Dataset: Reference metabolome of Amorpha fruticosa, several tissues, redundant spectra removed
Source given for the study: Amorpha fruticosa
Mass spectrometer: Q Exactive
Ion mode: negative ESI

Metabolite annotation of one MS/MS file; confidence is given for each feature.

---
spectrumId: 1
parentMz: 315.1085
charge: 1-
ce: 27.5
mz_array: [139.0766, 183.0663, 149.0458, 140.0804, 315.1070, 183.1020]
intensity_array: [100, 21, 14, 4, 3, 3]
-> C14H19O8-; most likely C14H20O8 as [M-H]-. No structure assigned. (p = 0.81).
Peak formulas, by exact mass: 139.0766 C8H11O2-; 149.0458 C5H9O5-; 183.0663 C9H11O4-; 315.1070 precursor

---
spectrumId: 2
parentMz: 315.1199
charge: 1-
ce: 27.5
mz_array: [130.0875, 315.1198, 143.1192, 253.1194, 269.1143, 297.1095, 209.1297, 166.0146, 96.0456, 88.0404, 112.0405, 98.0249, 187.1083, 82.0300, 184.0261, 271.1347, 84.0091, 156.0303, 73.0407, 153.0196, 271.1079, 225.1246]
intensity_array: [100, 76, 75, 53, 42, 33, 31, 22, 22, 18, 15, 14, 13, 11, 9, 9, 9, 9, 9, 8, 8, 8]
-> The ion is C13H19N2O7-. Likely class: Carboxylic acids and derivatives. (p = 1.00).
Peak formulas, by exact mass: 73.0407 C2H5N2O-; 82.0300 C4H4NO-; 84.0091 C3H2NO2-; 88.0404 C3H6NO2-; 96.0456 C5H6NO-; 98.0249 C4H4NO2-; 112.0405 C5H6NO2-; 130.0875 C6H12NO2-; 143.1192 C7H15N2O-; 153.0196 C7H5O4-; 156.0303 C6H6NO4-; 166.0146 C7H4NO4-; 184.0261 C7H6NO5-; 187.1083 C8H15N2O3-; 209.1297 C11H17N2O2-; 225.1246 C11H17N2O3- loss of C2H2O4; 253.1194 C12H17N2O4- loss of CH2O3; 269.1143 C12H17N2O5- loss of CH2O2; 297.1095 C13H17N2O6- loss of H2O; 315.1198 precursor

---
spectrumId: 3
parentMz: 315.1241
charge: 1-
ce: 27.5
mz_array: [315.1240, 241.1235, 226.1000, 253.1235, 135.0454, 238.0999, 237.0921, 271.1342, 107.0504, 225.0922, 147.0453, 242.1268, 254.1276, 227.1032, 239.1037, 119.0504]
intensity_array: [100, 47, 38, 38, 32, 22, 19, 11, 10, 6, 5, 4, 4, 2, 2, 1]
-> The ion is C18H19O5-. (p = 1.00).
Peak formulas, by exact mass: 107.0504 C7H7O-; 135.0454 C8H7O2-; 147.0453 C9H7O2-; 225.0922 C15H13O2- loss of C3H6O3; 226.1000 C15H14O2-•; 237.0921 C16H13O2- loss of C2H6O3; 238.0999 C16H14O2-•; 241.1235 C16H17O2- loss of C2H2O3; 253.1235 C17H17O2- loss of CH2O3; 271.1342 C17H19O3- loss of CO2; 315.1240 precursor

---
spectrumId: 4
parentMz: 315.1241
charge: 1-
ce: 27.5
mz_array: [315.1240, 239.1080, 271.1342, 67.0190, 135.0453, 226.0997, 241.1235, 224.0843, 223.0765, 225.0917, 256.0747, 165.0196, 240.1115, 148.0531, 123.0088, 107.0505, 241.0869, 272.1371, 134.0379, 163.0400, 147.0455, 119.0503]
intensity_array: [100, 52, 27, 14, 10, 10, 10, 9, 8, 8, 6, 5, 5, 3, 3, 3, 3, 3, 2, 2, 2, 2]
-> The ion is C18H19O5-. (p = 1.00).
Peak formulas, by exact mass: 67.0190 C4H3O-; 107.0505 C7H7O-; 135.0453 C8H7O2-; 165.0196 C8H5O4-; 223.0765 C15H11O2- loss of C3H8O3; 224.0843 C15H12O2-•; 225.0917 C15H13O2- loss of C3H6O3; 226.0997 C15H14O2-•; 239.1080 C16H15O2- loss of C2H4O3; 241.0869 C15H13O3- loss of C3H6O2; 241.1235 C16H17O2- loss of C2H2O3; 256.0747 C15H12O4-•; 271.1342 C17H19O3- loss of CO2; 315.1240 precursor

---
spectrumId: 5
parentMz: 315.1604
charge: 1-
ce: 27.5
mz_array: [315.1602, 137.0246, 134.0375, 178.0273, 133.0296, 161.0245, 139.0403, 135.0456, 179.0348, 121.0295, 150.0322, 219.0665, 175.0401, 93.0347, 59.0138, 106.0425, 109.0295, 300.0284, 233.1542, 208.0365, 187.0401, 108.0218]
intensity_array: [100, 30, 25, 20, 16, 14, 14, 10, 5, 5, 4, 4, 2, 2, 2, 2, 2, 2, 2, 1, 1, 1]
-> C19H23O4-; most likely C19H24O4 as [M-H]-. No structure assigned. Likely class: Cinnamic acids and derivatives. (p = 0.97).
Peak formulas, by exact mass: 59.0138 C2H3O2-; 93.0347 C6H5O-; 109.0295 C6H5O2-; 121.0295 C7H5O2-; 133.0296 C8H5O2-; 134.0375 C8H6O2-•; 135.0456 C8H7O2-; 137.0246 C7H5O3-; 139.0403 C7H7O3-; 150.0322 C8H6O3-•; 161.0245 C9H5O3-; 175.0401 C10H7O3-; 178.0273 C9H6O4-•; 179.0348 C9H7O4-; 187.0401 C11H7O3-; 219.0665 C12H11O4- loss of C7H12; 233.1542 C15H21O2- loss of C4H2O2; 315.1602 precursor
Candidates for C19H24O4 [M-H]-, with the chance of each: CC(C)=CCCC(C)=CCOC(=O)C=Cc1ccc(O)c(O)c1 0.12; bornyl-caffeate, CC1(C)C2CCC1(C)C(OC(=O)C=Cc1ccc(O)c(O)c1)C2 0.10; dec-1-ynyl 3-(3,4-dihydroxyphenyl)prop-2-enoate, CCCCCCCCC#COC(=O)C=Cc1ccc(O)c(O)c1 0.07; other 0.71

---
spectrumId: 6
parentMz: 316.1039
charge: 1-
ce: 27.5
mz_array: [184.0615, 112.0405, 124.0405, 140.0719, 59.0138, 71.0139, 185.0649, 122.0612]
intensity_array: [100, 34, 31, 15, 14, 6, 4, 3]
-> The ion is C13H18NO8-. (p = 1.00).
Peak formulas, by exact mass: 59.0138 C2H3O2-; 71.0139 C3H3O2-; 112.0405 C5H6NO2-; 124.0405 C6H6NO2-; 140.0719 C7H10NO2-; 184.0615 C8H10NO4-

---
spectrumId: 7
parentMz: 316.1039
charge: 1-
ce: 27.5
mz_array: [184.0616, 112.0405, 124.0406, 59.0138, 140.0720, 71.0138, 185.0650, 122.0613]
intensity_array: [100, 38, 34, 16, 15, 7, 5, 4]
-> The ion is C13H18NO8-. (p = 1.00).
Peak formulas, by exact mass: 59.0138 C2H3O2-; 71.0138 C3H3O2-; 112.0405 C5H6NO2-; 122.0613 C7H8NO-; 124.0406 C6H6NO2-; 140.0720 C7H10NO2-; 184.0616 C8H10NO4-

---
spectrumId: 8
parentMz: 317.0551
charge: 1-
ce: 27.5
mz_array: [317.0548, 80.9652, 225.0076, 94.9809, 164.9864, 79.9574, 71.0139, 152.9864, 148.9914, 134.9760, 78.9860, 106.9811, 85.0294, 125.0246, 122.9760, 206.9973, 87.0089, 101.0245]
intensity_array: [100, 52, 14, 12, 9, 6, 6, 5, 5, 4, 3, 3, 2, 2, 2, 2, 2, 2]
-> C9H17O10S-; most likely C9H18O10S as [M-H]-. No structure assigned. (p = 0.96).
Peak formulas, by exact mass: 71.0139 C3H3O2-; 78.9860 CH3O2S-; 80.9652 HO3S-; 85.0294 C4H5O2-; 94.9809 CH3O3S-; 106.9811 C2H3O3S-; 122.9760 C2H3O4S-; 125.0246 C6H5O3-; 134.9760 C3H3O4S-; 148.9914 C4H5O4S-; 152.9864 C3H5O5S-; 164.9864 C4H5O5S-; 206.9973 C6H7O6S-; 225.0076 C6H9O7S- loss of C3H8O3; 317.0548 precursor
Candidates for C9H18O10S [M-H]-, with the chance of each: O=S(=O)(O)CC1OC(OCC(O)CO)C(O)C(O)C1O 0.44; O=S(=O)(O)CC1OC(OC(CO)CO)C(O)C(O)C1O 0.19; other 0.37

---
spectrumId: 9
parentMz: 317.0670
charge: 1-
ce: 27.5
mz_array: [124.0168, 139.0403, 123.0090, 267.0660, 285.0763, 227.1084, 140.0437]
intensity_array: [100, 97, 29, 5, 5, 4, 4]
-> C16H13O7-; most likely C16H14O7 as [M-H]-. No structure assigned. (p = 1.00).
Peak formulas, by exact mass: 124.0168 C6H4O3-•; 139.0403 C7H7O3-

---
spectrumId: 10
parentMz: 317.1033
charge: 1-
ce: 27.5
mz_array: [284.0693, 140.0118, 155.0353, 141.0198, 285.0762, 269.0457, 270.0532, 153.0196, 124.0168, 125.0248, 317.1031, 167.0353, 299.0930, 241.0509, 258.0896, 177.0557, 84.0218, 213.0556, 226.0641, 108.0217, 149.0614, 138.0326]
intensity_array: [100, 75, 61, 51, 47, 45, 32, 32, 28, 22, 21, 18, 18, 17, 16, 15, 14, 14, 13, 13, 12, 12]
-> The ion is C17H17O6-. (p = 0.99).
Peak formulas, by exact mass: 108.0217 C6H4O2-•; 124.0168 C6H4O3-•; 125.0248 C6H5O3-; 138.0326 C7H6O3-•; 140.0118 C6H4O4-•; 141.0198 C6H5O4-; 149.0614 C9H9O2-; 153.0196 C7H5O4-; 155.0353 C7H7O4-; 167.0353 C8H7O4-; 177.0557 C10H9O3-; 213.0556 C13H9O3-; 226.0641 C14H10O3-•; 241.0509 C14H9O4- loss of C3H8O2; 258.0896 C15H14O4-•; 269.0457 C15H9O5- loss of C2H8O; 270.0532 C15H10O5-•; 284.0693 C16H12O5-•; 299.0930 C17H15O5- loss of H2O; 317.1031 precursor

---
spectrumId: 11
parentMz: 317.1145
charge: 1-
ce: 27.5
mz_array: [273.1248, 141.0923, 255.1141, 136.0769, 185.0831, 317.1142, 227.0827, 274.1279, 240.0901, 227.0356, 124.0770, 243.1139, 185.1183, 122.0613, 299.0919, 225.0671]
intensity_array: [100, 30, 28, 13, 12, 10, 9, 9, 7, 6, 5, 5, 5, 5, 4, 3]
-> C16H17N2O5-; most likely C16H18N2O5 as [M-H]-. No structure assigned. (p = 0.92).
Peak formulas, by exact mass: 122.0613 C7H8NO-; 124.0770 C7H10NO-; 136.0769 C8H10NO-; 141.0923 C8H13O2-; 185.0831 C9H13O4-; 227.0356 C13H7O4- loss of C3H10N2O; 227.0827 C13H11N2O2- loss of C3H6O3; 243.1139 C14H15N2O2- loss of C2H2O3; 255.1141 C15H15N2O2- loss of CH2O3; 273.1248 C15H17N2O3- loss of CO2; 317.1142 precursor

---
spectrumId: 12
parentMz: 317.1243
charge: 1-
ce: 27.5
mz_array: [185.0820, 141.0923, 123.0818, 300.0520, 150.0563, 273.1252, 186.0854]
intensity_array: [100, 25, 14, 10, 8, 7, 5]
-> C14H21O8-; most likely C14H22O8 as [M-H]-. No structure assigned. (p = 0.96).
Peak formulas, by exact mass: 123.0818 C8H11O-; 141.0923 C8H13O2-; 185.0820 C9H13O4-

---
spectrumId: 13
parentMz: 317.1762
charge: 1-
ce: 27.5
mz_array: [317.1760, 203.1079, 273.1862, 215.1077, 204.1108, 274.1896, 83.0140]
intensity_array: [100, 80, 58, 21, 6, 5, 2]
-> C19H25O4-; most likely C19H26O4 as [M-H]-. No structure assigned. (p = 0.99).
Peak formulas, by exact mass: 203.1079 C13H15O2-; 215.1077 C14H15O2-; 273.1862 C18H25O2- loss of CO2; 317.1760 precursor

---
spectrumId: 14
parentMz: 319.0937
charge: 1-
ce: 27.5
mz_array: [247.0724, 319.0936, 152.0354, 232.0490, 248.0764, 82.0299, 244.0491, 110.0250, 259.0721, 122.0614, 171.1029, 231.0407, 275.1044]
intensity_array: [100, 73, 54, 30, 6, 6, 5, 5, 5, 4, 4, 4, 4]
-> C15H15N2O6-; most likely C15H16N2O6 as [M-H]-. No structure assigned. (p = 0.94).
Peak formulas, by exact mass: 82.0299 C4H4NO-; 110.0250 C5H4NO2-; 122.0614 C7H8NO-; 152.0354 C7H6NO3-; 231.0407 C11H7N2O4- loss of C4H8O2; 232.0490 C11H8N2O4-•; 247.0724 C12H11N2O4- loss of C3H4O2; 259.0721 C13H11N2O4- loss of C2H4O2; 319.0936 precursor

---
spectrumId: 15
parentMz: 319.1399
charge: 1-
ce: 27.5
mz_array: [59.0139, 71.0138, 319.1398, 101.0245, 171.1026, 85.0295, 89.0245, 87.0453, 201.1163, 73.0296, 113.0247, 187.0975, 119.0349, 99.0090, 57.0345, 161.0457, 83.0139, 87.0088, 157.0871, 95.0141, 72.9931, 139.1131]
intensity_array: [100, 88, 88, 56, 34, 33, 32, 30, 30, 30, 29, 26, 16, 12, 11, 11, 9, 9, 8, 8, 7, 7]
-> C14H23O8-; most likely C14H24O8 as [M-H]-. No structure assigned. (p = 0.95).
Peak formulas, by exact mass: 57.0345 C3H5O-; 59.0139 C2H3O2-; 71.0138 C3H3O2-; 72.9931 C2HO3-; 73.0296 C3H5O2-; 83.0139 C4H3O2-; 85.0295 C4H5O2-; 87.0088 C3H3O3-; 87.0453 C4H7O2-; 89.0245 C3H5O3-; 95.0141 C5H3O2-; 99.0090 C4H3O3-; 101.0245 C4H5O3-; 113.0247 C5H5O3-; 119.0349 C4H7O4-; 139.1131 C9H15O-; 157.0871 C8H13O3-; 161.0457 C6H9O5-; 171.1026 C9H15O3-; 187.0975 C9H15O4-; 319.1398 precursor

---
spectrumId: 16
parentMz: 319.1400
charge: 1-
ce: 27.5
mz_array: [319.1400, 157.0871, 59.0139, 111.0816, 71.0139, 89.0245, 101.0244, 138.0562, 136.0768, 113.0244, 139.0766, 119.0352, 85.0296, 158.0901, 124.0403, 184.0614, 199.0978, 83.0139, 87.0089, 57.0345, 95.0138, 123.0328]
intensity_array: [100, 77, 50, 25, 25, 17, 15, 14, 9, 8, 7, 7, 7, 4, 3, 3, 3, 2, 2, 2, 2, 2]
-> The ion is C14H23O8-. (p = 1.00).
Peak formulas, by exact mass: 59.0139 C2H3O2-; 71.0139 C3H3O2-; 85.0296 C4H5O2-; 89.0245 C3H5O3-; 101.0244 C4H5O3-; 111.0816 C7H11O-; 113.0244 C5H5O3-; 119.0352 C4H7O4-; 139.0766 C8H11O2-; 157.0871 C8H13O3-; 319.1400 precursor

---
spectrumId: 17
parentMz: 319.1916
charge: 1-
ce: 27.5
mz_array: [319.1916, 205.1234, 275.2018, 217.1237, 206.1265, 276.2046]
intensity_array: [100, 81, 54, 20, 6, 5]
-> C19H27O4-; most likely C19H28O4 as [M-H]-. No structure assigned. (p = 0.99).
Peak formulas, by exact mass: 205.1234 C13H17O2-; 217.1237 C14H17O2-; 275.2018 C18H27O2- loss of CO2; 319.1916 precursor
Candidates for C19H28O4 [M-H]-, with the chance of each: CCCCCCc1cc(OC)c(CC=C(C)C)c(O)c1C(=O)O (in silico) 0.19; other 0.81

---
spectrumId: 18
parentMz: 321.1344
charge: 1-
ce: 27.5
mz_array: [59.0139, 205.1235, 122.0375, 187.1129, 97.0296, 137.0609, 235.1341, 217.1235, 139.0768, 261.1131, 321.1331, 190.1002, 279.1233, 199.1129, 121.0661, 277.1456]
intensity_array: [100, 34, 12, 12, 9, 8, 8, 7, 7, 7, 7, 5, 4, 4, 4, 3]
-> C17H21O6-; most likely C17H22O6 as [M-H]-. No structure assigned. Likely class: Prenol lipids. (p = 0.99).
Peak formulas, by exact mass: 59.0139 C2H3O2-; 97.0296 C5H5O2-; 122.0375 C7H6O2-•; 137.0609 C8H9O2-; 139.0768 C8H11O2-; 187.1129 C13H15O-; 205.1235 C13H17O2-; 217.1235 C14H17O2-; 235.1341 C14H19O3- loss of C3H2O3; 261.1131 C15H17O4- loss of C2H4O2; 279.1233 C15H19O5- loss of C2H2O; 321.1331 precursor

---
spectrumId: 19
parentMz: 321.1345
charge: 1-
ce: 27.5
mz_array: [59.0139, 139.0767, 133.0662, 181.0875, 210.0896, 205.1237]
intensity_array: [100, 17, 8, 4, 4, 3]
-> C17H21O6-; most likely C17H22O6 as [M-H]-. No structure assigned. Likely class: Prenol lipids. (p = 0.99).
Peak formulas, by exact mass: 59.0139 C2H3O2-; 133.0662 C9H9O-; 139.0767 C8H11O2-; 181.0875 C10H13O3-

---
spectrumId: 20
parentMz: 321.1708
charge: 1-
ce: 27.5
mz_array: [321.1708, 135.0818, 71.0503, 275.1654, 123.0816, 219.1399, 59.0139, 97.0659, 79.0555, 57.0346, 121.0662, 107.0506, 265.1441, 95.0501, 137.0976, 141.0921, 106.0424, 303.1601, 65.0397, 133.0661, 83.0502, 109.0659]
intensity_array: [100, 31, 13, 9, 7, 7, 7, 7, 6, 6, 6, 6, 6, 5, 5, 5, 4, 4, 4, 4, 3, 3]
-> The ion is C18H25O5-. (p = 1.00).
Peak formulas, by exact mass: 57.0346 C3H5O-; 59.0139 C2H3O2-; 65.0397 C5H5-; 71.0503 C4H7O-; 79.0555 C6H7-; 83.0502 C5H7O-; 95.0501 C6H7O-; 97.0659 C6H9O-; 106.0424 C7H6O-•; 107.0506 C7H7O-; 109.0659 C7H9O-; 121.0662 C8H9O-; 123.0816 C8H11O-; 133.0661 C9H9O-; 135.0818 C9H11O-; 137.0976 C9H13O-; 141.0921 C8H13O2-; 219.1399 C14H19O2-; 265.1441 C15H21O4- loss of C3H4O; 275.1654 C17H23O3- loss of CH2O2; 303.1601 C18H23O4- loss of H2O; 321.1708 precursor

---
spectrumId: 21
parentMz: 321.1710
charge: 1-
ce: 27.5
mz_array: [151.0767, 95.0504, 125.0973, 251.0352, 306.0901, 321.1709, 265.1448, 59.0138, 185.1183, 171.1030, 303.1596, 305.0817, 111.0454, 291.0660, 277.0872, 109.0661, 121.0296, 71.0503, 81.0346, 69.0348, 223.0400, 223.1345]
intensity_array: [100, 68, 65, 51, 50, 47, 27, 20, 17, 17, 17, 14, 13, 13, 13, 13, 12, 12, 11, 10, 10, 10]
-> The ion is C18H25O5-. (p = 1.00).
Peak formulas, by exact mass: 59.0138 C2H3O2-; 69.0348 C4H5O-; 71.0503 C4H7O-; 81.0346 C5H5O-; 95.0504 C6H7O-; 109.0661 C7H9O-; 111.0454 C6H7O2-; 121.0296 C7H5O2-; 125.0973 C8H13O-; 151.0767 C9H11O2-; 171.1030 C9H15O3-; 185.1183 C10H17O3-; 223.1345 C13H19O3- loss of C5H6O2; 265.1448 C15H21O4- loss of C3H4O; 303.1596 C18H23O4- loss of H2O; 321.1709 precursor

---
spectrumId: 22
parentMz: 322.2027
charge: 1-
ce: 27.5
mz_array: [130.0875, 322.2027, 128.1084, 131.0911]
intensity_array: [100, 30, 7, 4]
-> C18H28NO4-; most likely C18H29NO4 as [M-H]-. No structure assigned. (p = 0.98).
Peak formulas, by exact mass: 128.1084 C7H14NO-; 130.0875 C6H12NO2-; 322.2027 precursor
Candidates for C18H29NO4 [M-H]-, with the chance of each: JA-L-Ile, CCC=CCC1C(=O)CCC1CC(=O)NC(C(=O)O)C(C)CC 0.30; CCC=CCC1C(=O)CCC1CC(=O)NC(CC(C)C)C(=O)O 0.13; other 0.57

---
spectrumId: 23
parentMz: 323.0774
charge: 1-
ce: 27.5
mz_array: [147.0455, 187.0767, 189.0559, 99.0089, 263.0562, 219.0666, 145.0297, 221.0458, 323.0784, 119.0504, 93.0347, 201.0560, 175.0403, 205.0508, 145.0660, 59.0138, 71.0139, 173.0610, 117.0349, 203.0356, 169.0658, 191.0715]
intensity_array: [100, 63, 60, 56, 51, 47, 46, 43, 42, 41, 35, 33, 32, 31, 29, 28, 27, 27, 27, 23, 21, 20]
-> The ion is C15H15O8-. (p = 1.00).
Peak formulas, by exact mass: 59.0138 C2H3O2-; 71.0139 C3H3O2-; 93.0347 C6H5O-; 99.0089 C4H3O3-; 117.0349 C8H5O-; 119.0504 C8H7O-; 145.0297 C9H5O2-; 145.0660 C10H9O-; 147.0455 C9H7O2-; 169.0658 C12H9O-; 173.0610 C11H9O2-; 175.0403 C10H7O3-; 187.0767 C12H11O2-; 189.0559 C11H9O3-; 191.0715 C11H11O3-; 201.0560 C12H9O3-; 203.0356 C11H7O4-; 205.0508 C11H9O4-; 219.0666 C12H11O4-; 221.0458 C11H9O5-; 263.0562 C13H11O6- loss of C2H4O2; 323.0784 precursor

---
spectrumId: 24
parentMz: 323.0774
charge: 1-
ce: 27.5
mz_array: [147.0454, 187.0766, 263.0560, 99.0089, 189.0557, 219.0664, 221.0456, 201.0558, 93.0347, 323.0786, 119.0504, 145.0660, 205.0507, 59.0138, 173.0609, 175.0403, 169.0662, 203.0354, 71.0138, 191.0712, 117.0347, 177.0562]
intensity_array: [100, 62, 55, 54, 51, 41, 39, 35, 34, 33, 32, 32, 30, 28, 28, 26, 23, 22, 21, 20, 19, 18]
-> The ion is C15H15O8-. (p = 1.00).
Peak formulas, by exact mass: 59.0138 C2H3O2-; 71.0138 C3H3O2-; 93.0347 C6H5O-; 99.0089 C4H3O3-; 117.0347 C8H5O-; 119.0504 C8H7O-; 145.0660 C10H9O-; 147.0454 C9H7O2-; 169.0662 C12H9O-; 173.0609 C11H9O2-; 175.0403 C10H7O3-; 177.0562 C10H9O3-; 187.0766 C12H11O2-; 189.0557 C11H9O3-; 191.0712 C11H11O3-; 201.0558 C12H9O3-; 203.0354 C11H7O4-; 205.0507 C11H9O4-; 219.0664 C12H11O4-; 221.0456 C11H9O5-; 263.0560 C13H11O6- loss of C2H4O2; 323.0786 precursor

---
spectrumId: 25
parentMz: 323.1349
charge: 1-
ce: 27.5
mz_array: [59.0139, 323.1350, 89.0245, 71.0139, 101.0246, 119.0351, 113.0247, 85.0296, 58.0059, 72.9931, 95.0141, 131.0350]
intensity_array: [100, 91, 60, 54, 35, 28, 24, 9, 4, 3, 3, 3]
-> The ion is C13H23O9-. (p = 1.00).
Peak formulas, by exact mass: 59.0139 C2H3O2-; 71.0139 C3H3O2-; 85.0296 C4H5O2-; 89.0245 C3H5O3-; 101.0246 C4H5O3-; 113.0247 C5H5O3-; 119.0351 C4H7O4-; 323.1350 precursor
